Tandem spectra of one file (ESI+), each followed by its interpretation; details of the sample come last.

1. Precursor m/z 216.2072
70.0655 [0.21](C4H8N+) 72.0811 [0.95](C4H10N+) 74.0603 [0.22](C3H8NO+) 84.0446 [0.08](C4H6NO+) 84.0810 [0.27](C5H10N+) 84.9598 [0.18] 100.0757 [0.10](C5H10NO+) 112.1122 [0.12](C7H14N+)
116.0709 [0.55] 126.0554 [0.08] 128.1073 [1.00](C7H14NO+ (C4H12N2 lost)) 129.1105 [0.08] 142.1230 [0.22](C8H16NO+ (C3H10N2 lost)) 145.1339 [0.17](C7H17N2O+ (C4H9N lost)) 158.0813 [0.10] 170.0302 [0.23]
172.0607 [0.09] 188.0407 [0.16] 192.9780 [0.09] 199.1811 [0.66](C11H23N2O+ (NH3 lost)) 201.0072 [0.11] 216.2073 [0.92](C11H26N3O+ (precursor))
ID: Likely formula C11H25N3O ([M+H]+, ion C11H26N3O+). Class: Carboximidic acids and derivatives. Estimated probability 0.94. Retention 0.3 min.
Ranked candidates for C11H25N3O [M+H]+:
CCCC(=O)NCCCNCCCCN (in silico) (11%)
N-[3-(4-aminobutylamino)propyl]-2-methylpropanamide, CC(C)C(=O)NCCCNCCCCN (in silico) (4%)
none of these (85%)

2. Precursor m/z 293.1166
56.0500 [0.92](C3H6N+) 70.0654 [0.23](C4H8N+) 72.0811 [0.34](C4H10N+) 84.0446 [0.16](C4H6NO+) 84.0809 [0.53](C5H10N+) 86.0965 [0.23](C5H12N+) 88.0217 [0.14](C3H6NS+) 102.0552 [0.14](C4H8NO2+)
120.0810 [0.55](C8H10N+) 129.1026 [0.16](C6H13N2O+) 130.0502 [0.19](C5H8NO3+) 130.0867 [0.13](C6H12NO2+) 134.0273 [1.00](C4H8NO2S+) 136.0431 [0.13](C4H10NO2S+) 136.0762 [0.17](C8H10NO+) 147.0766 [0.33](C5H11N2O3+)
158.0813 [0.13](C7H12NO3+) 172.0970 [0.35](C8H14NO3+) 206.1180 [0.23] 223.0747 [0.51](C7H15N2O4S+ (C4H6O lost)) 277.1916 [0.27] 293.1161 [0.32](C11H21N2O5S+ (precursor))
ID: Likely formula C11H20N2O5S ([M+H]+, ion C11H21N2O5S+). Class: Carboxylic acids and derivatives. Estimated probability 0.98. Retention 0.4 min.
Ranked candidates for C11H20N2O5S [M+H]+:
CCCC(=O)NC(CCSCC(N)C(=O)O)C(=O)O (in silico) (22%)
none of these (78%)

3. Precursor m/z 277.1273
70.0655 [0.08](C4H8N+) 72.0812 [0.08](C4H10N+) 84.0809 [0.28](C5H10N+) 85.0398 [0.05](C3H5N2O+) 86.0602 [0.04](C4H8NO+) 86.0965 [0.19](C5H12N+) 99.0553 [0.05](C4H7N2O+) 107.0493 [0.09](C7H7O+)
116.0708 [0.06](C5H10NO2+) 120.0809 [0.09](C8H10N+) 129.1026 [0.05](C6H13N2O+) 130.0868 [0.12](C6H12NO2+) 132.1023 [0.09](C6H14NO2+) 148.1124 [0.21](C10H14N+) 149.0236 [0.04](C8H5O3+) 191.0817 [0.04](C10H11N2O2+ (CH7N2NaO lost))
219.0765 [0.04] 242.0659 [0.04] 253.8809 [0.04] 260.0768 [0.05] 261.0871 [0.14] 277.1276 [1.00](C11H18N4NaO3+ (precursor))
ID: The ion is C11H18N4NaO3+. Another ion of the same compound would help confirm this. Estimated probability 0.94. Retention 0.5 min.

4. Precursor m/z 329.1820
70.0654 [0.80](C4H8N+) 72.0811 [0.84](C4H10N+) 84.0448 [0.20](C4H6NO+) 84.0811 [0.18](C5H10N+) 86.0965 [0.52](C5H12N+) 90.0552 [0.21](C3H8NO2+) 116.0708 [0.37](C5H10NO2+) 118.0865 [0.11](C5H12NO2+)
127.0872 [0.24](C6H11N2O+) 129.1027 [0.13](C6H13N2O+) 141.1029 [0.18](C7H13N2O+) 143.1182 [0.11](C7H15N2O+) 155.0456 [0.10](C6H7N2O3+) 169.0976 [0.10](C8H13N2O2+) 185.0927 [0.36](C8H13N2O3+) 186.1241 [1.00](C8H16N3O2+)
196.1453 [0.21](C10H18N3O+) 197.1295 [0.24](C10H17N2O2+) 214.1187 [0.25](C9H16N3O3+) 215.1396 [0.17](C10H19N2O3+) 224.1397 [0.11](C11H18N3O2+) 225.1238 [0.15](C11H17N2O3+)
ID: Likely formula C14H24N4O5 ([M+H]+, ion C14H25N4O5+). Estimated probability 0.97. Retention 0.6 min.
Ranked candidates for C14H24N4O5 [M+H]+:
Asn-Val-Pro, CC(C)C(NC(=O)C(N)CC(N)=O)C(=O)N1CCCC1C(=O)O (48%)
none of these (52%)

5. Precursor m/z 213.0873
70.0654 [0.18](C4H8N+) 72.0811 [0.31](C4H10N+) 84.0808 [0.05](C5H10N+) 86.0965 [0.04] 88.0758 [0.09](C4H10NO+) 116.0708 [0.60](C5H10NO2+ (C4H3NO2 lost)) 125.0713 [0.77](C6H9N2O+ (C3H4O3 lost)) 126.0746 [0.06]
128.9510 [0.04] 142.0979 [0.12] 151.0869 [0.05](C8H11N2O+ (CH2O3 lost)) 153.0660 [0.22](C7H9N2O2+ (C2H4O2 lost)) 167.0818 [0.06](C8H11N2O2+ (CH2O2 lost)) 168.0656 [0.04](C8H10NO3+ (CH3NO lost)) 168.1133 [0.19] 182.0928 [0.19]
185.1288 [0.04] 195.0770 [1.00](C9H11N2O3+ (H2O lost)) 195.1133 [0.06] 196.0804 [0.11] 196.1085 [0.14] 213.0873 [0.16](C9H13N2O4+ (precursor))
ID: Likely formula C9H12N2O4 ([M+H]+, ion C9H13N2O4+). Estimated probability 0.92. Retention 0.4 min.
Ranked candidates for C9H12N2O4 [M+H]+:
O=C(O)CC1NC(=O)C2CCCN2C1=O (13%)
none of these (87%)

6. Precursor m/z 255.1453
70.0654 [0.27](C4H8N+) 72.0811 [0.03] 84.0810 [0.10](C5H10N+) 86.0966 [0.04](C5H12N+) 87.0442 [0.10](C4H7O2+) 89.0598 [0.08] 91.8892 [0.04] 98.0601 [0.04]
110.0715 [0.05](C5H8N3+) 125.0714 [0.04](C6H9N2O+) 130.0867 [0.03] 133.0862 [0.07] 139.0871 [0.07](C7H11N2O+) 142.0477 [0.20] 167.1181 [0.11](C9H15N2O+ (C2H4N2O2 lost)) 195.1133 [1.00](C10H15N2O2+ (CH4N2O lost))
196.1169 [0.09] 211.1060 [0.09] 238.0714 [0.07] 238.1187 [0.99](C11H16N3O3+ (NH3 lost)) 239.1215 [0.12] 239.1492 [0.09]
ID: The ion is C11H19N4O3+. Estimated probability 0.96. Retention 0.5 min.

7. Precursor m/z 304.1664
72.0812 [0.13](C4H10N+) 84.0809 [1.00](C5H10N+) 86.0966 [0.93](C5H12N+) 87.1000 [0.16] 90.9769 [0.30] 98.0967 [0.27](C6H12N+) 127.0506 [0.52](C5H7N2O2+) 128.0712 [0.18](C6H10NO2+)
130.0656 [0.15](C9H8N+) 130.0867 [0.54](C6H12NO2+) 132.0815 [0.14](C9H10N+) 132.1024 [0.47](C6H14NO2+) 142.0869 [0.28](C7H12NO2+) 145.0614 [0.20](C5H9N2O3+) 159.0918 [0.36](C10H11N2+) 159.1131 [0.12](C7H15N2O2+)
173.0563 [0.15] 175.0875 [0.11](C10H11N2O+) 241.1344 [0.17](C15H17N2O+ (CH5NO2 lost)) 253.8818 [0.18] 286.1560 [0.28](C16H20N3O2+ (H2O lost)) 304.1659 [0.44](C16H22N3O3+ (precursor))
ID: Likely formula C16H21N3O3 ([M+H]+, ion C16H22N3O3+). Estimated probability 0.95. Retention 0.7 min.

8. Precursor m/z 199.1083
86.0964 [0.03] 100.0758 [1.00](C5H10NO+ (C4H5NO2 lost)) 101.0792 [0.04] 121.0762 [0.09](C7H9N2+ (C2H6O3 lost)) 128.9511 [0.05] 131.9746 [0.02] 135.0919 [0.05](C8H11N2+ (CH2O2 + H2O lost)) 146.9616 [0.02]
163.0866 [0.17](C9H11N2O+ (2 H2O lost)) 181.0974 [0.10](C9H13N2O2+ (H2O lost)) 199.1082 [0.16](C9H15N2O3+ (precursor))
ID: Likely formula C9H14N2O3 ([M+H]+, ion C9H15N2O3+). Estimated probability 0.88. Retention 0.5 min.
Ranked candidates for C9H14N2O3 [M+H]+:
2-Methyl-3-(2',3',4'-trihydroxybutyl)pyrazine, Cc1nccnc1CC(O)C(O)CO (10%)
4-(6-methylpyrazin-2-yl)butane-1,2,3-triol, Cc1cncc(CC(O)C(O)CO)n1 (8%)
none of these (82%)

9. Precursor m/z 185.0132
60.0448 [0.01] 70.0654 [0.06] 84.9598 [0.01] 98.0601 [0.01] 114.0663 [0.01] 121.0763 [0.01] 126.0553 [0.01] 128.0709 [0.02]
137.0714 [0.02] 139.0870 [0.02] 140.0709 [0.02] 142.0073 [0.16](C4H4N3OS+ (HNCO lost)) 143.0109 [0.01] 144.0657 [0.01] 148.0395 [0.01] 149.0711 [0.02]
157.0180 [0.14](C4H5N4OS+ (CO lost)) 157.0972 [0.02] 166.0500 [0.04] 167.0816 [0.02] 167.9864 [0.07] 185.0131 [1.00](C5H5N4O2S+ (precursor))
ID: Likely formula C5H4N4O2S ([M+H]+, ion C5H5N4O2S+). Estimated probability 0.91. Retention 0.4 min.
Ranked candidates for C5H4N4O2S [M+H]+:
Thiouric acid, O=c1[nH]c(=S)c2[nH]c(=O)[nH]c2[nH]1 (47%)
2-amino-4H-[1,3]thiazolo[4,5-d]pyrimidine-5,7-dione, Nc1nc2[nH]c(=O)[nH]c(=O)c2s1 (11%)
2-sulfanylidene-7,9-dihydro-3H-purine-6,8-dione, O=c1[nH]c2[nH]c(=S)[nH]c(=O)c2[nH]1 (7%)
8-sulfanylidene-7,9-dihydro-3H-purine-2,6-dione, O=c1[nH]c(=O)c2[nH]c(=S)[nH]c2[nH]1 (5%)
NC1=NC(=O)C2SC(=O)NC2=N1 (4%)
none of these (26%)

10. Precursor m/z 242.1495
69.0703 [0.09](C5H9+) 70.0654 [0.09](C4H8N+) 72.0811 [0.08](C4H10N+) 83.0605 [0.11](C4H7N2+) 84.0445 [0.54](C4H6NO+) 84.0809 [0.10](C5H10N+) 86.0602 [0.11](C4H8NO+) 86.0965 [1.00](C5H12N+)
100.0757 [0.05](C5H10NO+) 117.0548 [0.06](C5H9O3+) 127.0505 [0.28](C5H7N2O2+) 129.0662 [0.31](C5H9N2O2+) 129.1026 [0.05](C6H13N2O+) 132.1022 [0.36](C6H14NO2+) 152.0709 [0.05](C8H10NO2+ (C3H10N2O lost)) 169.1340 [0.05](C9H17N2O+ (C2H3NO2 lost))
196.0610 [0.09] 196.1447 [0.06](C10H18N3O+ (CH2O2 lost)) 197.1290 [0.67](C10H17N2O2+ (CH3NO lost)) 198.1326 [0.05] 210.0878 [0.12] 242.1493 [0.16](C11H20N3O3+ (precursor))
ID: The ion is C11H20N3O3+. Class: Carboxylic acids and derivatives. Estimated probability 0.98. Retention 0.5 min.

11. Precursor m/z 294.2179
56.0500 [0.18](C3H6N+) 70.0655 [0.14](C4H8N+) 72.0811 [0.39](C4H10N+) 84.0809 [1.00](C5H10N+) 85.0397 [0.13](C3H5N2O+) 86.0966 [0.13](C5H12N+) 120.0810 [0.46](C8H10N+) 129.1025 [0.28](C6H13N2O+)
130.0502 [0.18] 130.0867 [0.13](C6H12NO2+) 134.0271 [0.16] 136.0762 [0.22](C8H10NO+) 147.0766 [0.26] 165.0547 [0.12] 193.0976 [0.10](C10H13N2O2+) 206.1178 [0.59](C12H16NO2+ (C4H12N2 lost))
216.0655 [0.14] 230.1388 [0.11] 258.1335 [0.12] 276.1447 [0.26] 277.1911 [0.27](C16H25N2O2+ (NH3 lost)) 294.2178 [0.44](C16H28N3O2+ (precursor))
ID: The ion is C16H28N3O2+. Estimated probability 0.99. Retention 0.4 min.

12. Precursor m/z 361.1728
70.0655 [0.22](C4H8N+) 72.0811 [0.71](C4H10N+) 74.0604 [0.19](C3H8NO+) 84.0446 [0.43](C4H6NO+) 84.0809 [0.32](C5H10N+) 86.0966 [1.00](C5H12N+) 87.0554 [0.18](C3H7N2O+) 102.0550 [0.22](C4H8NO2+)
110.0715 [0.29](C5H8N3+) 116.0709 [0.20](C5H10NO2+) 118.0865 [0.50](C5H12NO2+) 120.0657 [0.17](C4H10NO3+) 129.0661 [0.17](C5H9N2O2+) 129.1026 [0.48](C6H13N2O+) 141.1026 [0.18](C7H13N2O+) 155.1182 [0.19](C8H15N2O+)
175.1192 [0.19](C6H15N4O2+) 181.0612 [0.18](C8H9N2O3+) 183.1134 [0.24](C9H15N2O2+) 200.1398 [0.76](C9H18N3O2+) 201.1242 [0.20](C9H17N2O3+) 280.1295 [0.20](C13H18N3O4+ (CH7NO3 lost))
ID: Likely formula C14H24N4O7 ([M+H]+, ion C14H25N4O7+). Estimated probability 0.97. Retention 0.4 min.

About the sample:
Sample origin: Homo sapiens
Instrument: Q Exactive
Study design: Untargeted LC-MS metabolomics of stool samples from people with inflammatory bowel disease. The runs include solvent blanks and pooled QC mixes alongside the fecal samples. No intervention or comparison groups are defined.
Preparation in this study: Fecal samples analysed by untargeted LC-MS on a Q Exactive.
Clinical group: inflammatory bowel disease
Material: feces
Dataset: IBD Stool Samples Metabolomics
Accession: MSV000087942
